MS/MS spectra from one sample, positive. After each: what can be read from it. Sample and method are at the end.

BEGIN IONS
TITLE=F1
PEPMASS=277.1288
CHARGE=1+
105.0190 43 C3H5O4+
115.0395 33 C5H7O3+
129.0188 64 C5H5O4+
133.0500 124 C5H9O4+
157.0500 999 C7H9O4+
158.0532 75
END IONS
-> [M+H]+ of Triethyl citrate (C12H20O7); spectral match. CCOC(=O)CC(O)(CC(=O)OCC)C(=O)OCC. Compound class: Organic acids and derivatives / Carboxylic acids and derivatives. tR 0.2 min.

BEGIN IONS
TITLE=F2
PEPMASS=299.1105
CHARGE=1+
94.0661 8
111.0915 9
137.1321 10 C10H17+
211.0586 111 C8H12NaO5+
225.0740 58 C9H14NaO5+
235.9818 10
260.1918 10
271.0794 91 C10H16NaO7+
299.1108 999 C12H20NaO7+ precursor
END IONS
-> C12H20O7, seen as [M+Na]+; assigned to Triethyl citrate, CCOC(=O)CC(O)(CC(=O)OCC)C(=O)OCC. Likely class: Carboxylic acids and derivatives. tR 0.2 min.
Chance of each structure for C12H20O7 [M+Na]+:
  Triethyl citrate, CCOC(=O)CC(O)(CC(=O)OCC)C(=O)OCC, p=0.92
  not listed, p=0.08

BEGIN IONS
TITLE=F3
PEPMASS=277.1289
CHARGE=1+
105.0190 43 C3H5O4+
115.0394 37 C5H7O3+
129.0187 68 C5H5O4+
133.0499 124 C5H9O4+
157.0500 999 C7H9O4+
158.0533 76
END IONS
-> Neutral formula C12H20O7 ([M+H]+); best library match Triethyl citrate, SMILES OC(CC(=O)OCC)(CC(=O)OCC)C(=O)OCC. Compound class: Carboxylic acids and derivatives. tR 0.7 min.

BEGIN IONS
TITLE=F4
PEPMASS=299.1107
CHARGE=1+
135.0031 5
179.0315 17 C7H8NaO4+
211.0584 112 C8H12NaO5+
212.0621 9
225.0739 49 C9H14NaO5+
271.0795 72 C10H16NaO7+
272.0829 5
299.1107 999 C12H20NaO7+ precursor
END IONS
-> C12H20O7, seen as [M+Na]+; assigned to Triethyl citrate, CCOC(=O)CC(O)(CC(=O)OCC)C(=O)OCC. Likely class: Carboxylic acids and derivatives. tR 1.1 min.
Chance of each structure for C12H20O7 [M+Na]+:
  Triethyl citrate, CCOC(=O)CC(O)(CC(=O)OCC)C(=O)OCC, p=0.92
  not listed, p=0.08

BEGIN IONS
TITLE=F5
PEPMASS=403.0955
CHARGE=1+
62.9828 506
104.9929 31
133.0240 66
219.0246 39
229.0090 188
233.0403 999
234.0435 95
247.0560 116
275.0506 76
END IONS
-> Not annotated. tR 1.2 min.

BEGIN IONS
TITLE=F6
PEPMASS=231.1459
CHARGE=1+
60.0567 38
70.0661 172 C4H8N+
72.0817 62 C4H10N+
74.0610 48 C3H8NO+
86.0973 173 C5H12N+
105.0189 73
112.0875 84 C5H10N3+
113.0715 87 C5H9N2O+
115.0871 154 C5H11N2O+
116.0711 120 C5H10NO2+
126.0918 150 C7H12NO+
128.1073 42 C7H14NO+
129.0187 102
133.0500 253
157.0500 329
158.0928 235 C6H12N3O2+
171.1132 194 C8H15N2O2+
172.0972 490 C8H14NO3+
173.1007 41
175.1194 278 C6H15N4O2+
214.1192 310 C9H16N3O3+
231.1458 999 C9H19N4O3+ precursor
END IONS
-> Ion C9H19N4O3+, likely [M+H]+ of C9H18N4O3; structure open. Likely class: Carboxylic acids and derivatives. tR 1.5 min.

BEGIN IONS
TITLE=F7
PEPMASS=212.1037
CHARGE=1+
58.0662 68 C3H8N+
70.0661 83 C4H8N+
84.0816 94 C5H10N+
110.0719 999 C5H8N3+
111.0083 78 C5H3O3+
111.0753 46
112.0875 69 C5H10N3+
114.1032 76 C5H12N3+
115.0872 142 C5H11N2O+
123.1174 92
126.0919 55 C7H12NO+
130.0981 39
139.0030 420
140.1073 123 C8H14NO+
152.0823 46 C7H10N3O+
156.0772 722 C6H10N3O2+
157.0135 143
166.0979 383 C8H12N3O+
171.1132 85
194.0932 69 C9H12N3O2+
196.1704 70
212.1037 183 C9H14N3O3+ precursor
END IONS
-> Ion C9H14N3O3+, likely [M+H]+ of C9H13N3O3; structure open. Likely class: Carboxylic acids and derivatives. tR 1.5 min.

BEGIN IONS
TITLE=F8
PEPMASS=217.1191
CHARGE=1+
71.0501 72 C4H7O+
72.0817 31
83.0613 88 C4H7N2+
84.0453 231 C4H6NO+
84.0817 148 C5H10N+
88.0765 103 C4H10NO+
101.0716 63 C4H9N2O+
129.0663 192 C5H9N2O2+
130.0504 999 C5H8NO3+
131.0535 53
147.0768 255 C5H11N2O3+
154.1229 97
158.0816 49
END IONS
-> [M+H]+ of C9H16N2O4; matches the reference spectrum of CCCC(=O)NC(CCC(N)=O)C(=O)O. tR 1.5 min.

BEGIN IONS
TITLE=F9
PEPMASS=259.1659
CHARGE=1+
70.0662 43 C4H8N+
83.0613 34
84.0816 999 C5H10N+
85.0849 45
86.0973 38
126.0918 640 C7H12NO+
127.0951 47
129.1028 129 C6H13N2O+
130.0869 40
140.1073 699 C8H14NO+
141.1105 71
143.1183 39
154.1230 443 C9H16NO+
155.1260 43
189.1239 213 C8H17N2O3+
203.1397 147 C9H19N2O3+
217.1552 54 C10H21N2O3+
END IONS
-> Ion C12H23N2O4+, likely [M+H]+ of C12H22N2O4; structure open. tR 1.5 min.
Chance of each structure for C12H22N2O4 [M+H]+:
  CCCC(=O)NCCCCC(NC(C)=O)C(=O)O (in silico), p=0.12
  CCCC(=O)NC(CCCCNC(C)=O)C(=O)O (in silico), p=0.07
  not listed, p=0.81

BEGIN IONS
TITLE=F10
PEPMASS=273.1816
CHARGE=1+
70.0661 36
84.0816 999 C5H10N+
85.0850 48
112.0222 30
129.1026 96 C6H13N2O+
130.0869 33
140.1073 633 C8H14NO+
141.1107 50
143.9940 50
154.1230 629 C9H16NO+
155.1262 38
157.1339 42 C8H17N2O+
203.1397 210 C9H19N2O3+
217.1553 108 C10H21N2O3+
END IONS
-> Ion C13H25N2O4+, likely [M+H]+ of C13H24N2O4; structure open. Likely class: Carboxylic acids and derivatives. tR 1.5 min.
Chance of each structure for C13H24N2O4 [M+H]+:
  CCCC(=O)NCCCCC(NC(=O)CC)C(=O)O (in silico), p=0.11
  CCCC(=O)NC(CCCCNC(=O)CC)C(=O)O (in silico), p=0.07
  not listed, p=0.82

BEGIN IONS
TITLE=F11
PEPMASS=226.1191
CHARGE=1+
58.0662 247 C3H8N+
70.0660 121 C4H8N+
83.0612 63 C4H7N2+
84.0816 515 C5H10N+
110.0719 961 C5H8N3+
112.0874 114 C5H10N3+
113.0099 57
114.1030 63 C5H12N3+
115.0871 144 C5H11N2O+
123.1173 239 C9H15+
126.0919 250 C7H12NO+
130.0979 49 C5H12N3O+
140.1077 136 C8H14NO+
154.1230 324 C9H16NO+
156.0772 999 C6H10N3O2+
170.0924 116 C7H12N3O2+
180.1139 222 C9H14N3O+
183.0768 46 C8H11N2O3+
183.9521 156
185.1294 46
210.1858 150
226.1192 131 C10H16N3O3+ precursor
END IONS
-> Ion C10H16N3O3+, likely [M+H]+ of C10H15N3O3; structure open. Likely class: Carboxylic acids and derivatives. tR 1.5 min.

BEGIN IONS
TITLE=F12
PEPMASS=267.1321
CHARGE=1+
51.9739 26
69.0392 33
92.0424 38
96.0064 30 C2H3NNaO2+
101.0834 29
104.9930 45
113.0911 28
117.9056 31
120.0810 105 C8H10N+
151.8647 32
154.0174 35
156.0769 43
165.1001 229 C7H14N2NaO+
166.0840 47 C7H13NNaO2+
179.1160 309 C8H16N2NaO+
188.7933 36
192.0997 32 C9H15NNaO2+
207.7653 32
211.1058 34 C8H16N2NaO3+
267.1320 999 C11H20N2NaO4+ precursor
END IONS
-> Ion C11H20N2NaO4+, likely [M+Na]+ of C11H20N2O4; structure open. Likely class: Carboxylic acids and derivatives. tR 1.5 min.
Chance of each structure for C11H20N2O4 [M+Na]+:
  CCC(=O)NC(CCCCNC(C)=O)C(=O)O (in silico), p=0.10
  not listed, p=0.90

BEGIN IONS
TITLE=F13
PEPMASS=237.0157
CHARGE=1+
111.0143 999 C5H5NS+•
112.0176 57
127.0091 152 C5H5NOS+•
136.0760 71
187.0331 118 C10H7N2S+
188.0412 98
189.0488 313 C10H9N2S+
190.0517 34
237.0156 140 C10H9N2OS2+ precursor
END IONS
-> Ion C10H9N2OS2+, likely [M+H]+ of C10H8N2OS2; structure open. Likely class: Pyridines and derivatives. tR 1.5 min.
Chance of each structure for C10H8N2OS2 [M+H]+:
  2-pyridin-2-ylsulfinylsulfanylpyridine, [O-][S+](Sc1ccccn1)c1ccccn1, p=0.43
  1-oxido-2-(pyridin-2-yldisulfanyl)pyridin-1-ium, [O-][n+]1ccccc1SSc1ccccn1, p=0.07
  4-pyridin-4-ylsulfinylsulfanylpyridine, O=S(Sc1ccncc1)c1ccncc1, p=0.04
  not listed, p=0.46

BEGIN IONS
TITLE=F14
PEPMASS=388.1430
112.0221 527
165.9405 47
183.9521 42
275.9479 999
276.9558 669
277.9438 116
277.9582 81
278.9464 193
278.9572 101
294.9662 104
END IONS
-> No annotation. tR 3.3 min.

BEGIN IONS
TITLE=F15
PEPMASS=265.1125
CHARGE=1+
59.0614 19
81.0455 61 C4H5N2+
115.0455 47
116.0535 41 C5H10NS+
122.0718 549 C6H8N3+
123.0796 372 C6H9N3+•
174.1030 45 C10H12N3+
179.0644 23 C9H11N2S+
191.1294 23 C10H15N4+
220.0910 258 C11H14N3S+
237.1175 270 C11H17N4S+
265.1123 999 C12H17N4OS+ precursor
END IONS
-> Ion formula C12H17N4OS+; adduct and structure open. tR 6.7 min.

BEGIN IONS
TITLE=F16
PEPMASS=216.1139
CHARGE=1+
143.0607 161 C9H7N2+
160.0874 999 C9H10N3+
161.0904 91
198.1032 258 C12H12N3+
199.1066 33
216.1138 691 C12H14N3O+ precursor
END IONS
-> Ion C12H14N3O+, likely [M+H]+ of C12H13N3O; structure open. Likely class: Quinolines and derivatives. tR 6.9 min.
Chance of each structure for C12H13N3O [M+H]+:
  CCC(=O)NNc1ccc2ccccc2n1 (in silico), p=0.19
  not listed, p=0.81

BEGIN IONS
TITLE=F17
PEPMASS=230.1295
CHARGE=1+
71.0501 59 C4H7O+
143.0608 119 C9H7N2+
157.0500 37
160.0874 999 C9H10N3+
161.0904 88
212.1188 186 C13H14N3+
230.1293 536 C13H16N3O+ precursor
END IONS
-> Ion C13H16N3O+, likely [M+H]+ of C13H15N3O; structure open. tR 7.4 min.
Chance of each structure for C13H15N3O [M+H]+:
  CCCC(=O)NNc1ccc2ccccc2n1 (in silico), p=0.09
  CC(C)C(=O)NNc1ccc2ccccc2n1 (in silico), p=0.04
  not listed, p=0.87

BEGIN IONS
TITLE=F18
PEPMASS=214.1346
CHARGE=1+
70.0662 37
111.0083 36
139.0029 144
144.0686 602 C9H8N2+•
145.0765 999 C9H9N2+
146.0796 95
157.0136 51
197.1080 162 C13H13N2+
214.1345 863 C13H16N3+ precursor
END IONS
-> Ion C13H16N3+, likely [M+H]+ of C13H15N3; structure open. tR 8.3 min.

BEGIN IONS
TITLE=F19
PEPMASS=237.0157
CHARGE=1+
111.0143 200 C5H5NS+•
112.0221 162 C5H6NS+
113.0254 10
127.0091 75 C5H5NOS+•
141.9784 17 C5H4NS2+
203.0277 12 C10H7N2OS+
204.0362 10
237.0157 999 C10H9N2OS2+ precursor
END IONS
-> Ion C10H9N2OS2+, likely [M+H]+ of C10H8N2OS2; structure open. Likely class: Pyridines and derivatives. tR 8.3 min.
Chance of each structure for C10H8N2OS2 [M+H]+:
  2-(pyridin-2-yldisulfanyl)pyridin-3-ol, Oc1cccnc1SSc1ccccn1, p=0.30
  6-(pyridin-2-yldisulfanyl)pyridin-3-ol, Oc1ccc(SSc2ccccn2)nc1, p=0.21
  6-(pyridin-2-yldisulfanyl)-1H-pyridin-2-one, O=c1cccc(SSc2ccccn2)[nH]1, p=0.03
  not listed, p=0.46

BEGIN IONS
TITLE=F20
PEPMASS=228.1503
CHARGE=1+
84.0816 27 C5H10N+
130.1594 18
144.0686 457 C9H8N2+•
145.0765 285 C9H9N2+
146.0797 30
169.0766 15
211.1236 57 C14H15N2+
228.1502 999 C14H18N3+ precursor
END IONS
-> Ion C14H18N3+, likely [M+H]+ of C14H17N3; structure open. Likely class: Quinolines and derivatives. tR 8.9 min.

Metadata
Source: Homo sapiens
Acquired on: Q Exactive
Study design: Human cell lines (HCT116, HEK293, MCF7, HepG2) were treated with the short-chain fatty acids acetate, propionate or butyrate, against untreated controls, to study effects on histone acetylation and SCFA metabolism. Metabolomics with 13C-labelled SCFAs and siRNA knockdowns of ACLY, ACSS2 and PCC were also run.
Run details: treatment: untreated; material: cultured cells; time: 0.16 h
Title: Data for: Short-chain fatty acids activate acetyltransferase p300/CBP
